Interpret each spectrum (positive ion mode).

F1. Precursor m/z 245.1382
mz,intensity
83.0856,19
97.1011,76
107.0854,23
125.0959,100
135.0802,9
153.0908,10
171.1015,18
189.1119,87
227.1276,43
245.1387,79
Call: Fragment formulas: 227.1276 C12H19O4+, 189.1119 C9H17O4+, 125.0959 C8H13O+, 97.1011 C7H13+. Ion formula C12H21O5+; adduct and structure open. (p = 0.99). It comes off at 299 s.

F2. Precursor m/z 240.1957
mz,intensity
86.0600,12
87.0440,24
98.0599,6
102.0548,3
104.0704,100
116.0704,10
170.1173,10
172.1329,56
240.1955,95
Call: Fragment formulas: 172.1329 C9H18NO2+, 170.1173 C9H16NO2+, 116.0704 C5H10NO2+, 104.0704 C4H10NO2+, 87.0440 C4H7O2+, 86.0600 C4H8NO+. Likely formula C14H25NO2 ([M+H]+, ion C14H26NO2+). (p = 0.93). It comes off at 297 s.
Ranked candidates for C14H25NO2 [M+H]+: CC(C)=CCN(CC=C(C)C)CCCC(=O)O (in silico) (0.11) | not listed (0.89)

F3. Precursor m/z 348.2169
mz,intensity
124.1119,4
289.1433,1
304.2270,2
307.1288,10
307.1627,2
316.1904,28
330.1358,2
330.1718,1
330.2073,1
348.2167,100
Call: Ion formula C20H30NO4+; adduct and structure open. (p = 0.98). It comes off at 298 s.

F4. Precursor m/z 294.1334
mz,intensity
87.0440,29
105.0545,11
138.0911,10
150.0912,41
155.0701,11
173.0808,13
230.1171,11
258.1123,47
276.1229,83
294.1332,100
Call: Likely formula C15H19NO5 ([M+H]+, ion C15H20NO5+). (p = 0.72). It comes off at 299 s.

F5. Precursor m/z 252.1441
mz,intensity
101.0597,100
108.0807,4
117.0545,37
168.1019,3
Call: Peaks explained: 117.0545 C5H9O3+, 101.0597 C5H9O2+. Ion formula C10H22NO6+; adduct and structure open. (p = 1.00). It comes off at 300 s.

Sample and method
Source given for the study: environmental samples
Instrument: Q Exactive
Preparation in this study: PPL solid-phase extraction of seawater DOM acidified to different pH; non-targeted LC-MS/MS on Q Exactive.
Treatment: sample pH 5 before extraction
Setting: coastal pier, seawater
Material: seawater dissolved organic matter
Extract: PPL solid-phase extraction at pH 5
Title: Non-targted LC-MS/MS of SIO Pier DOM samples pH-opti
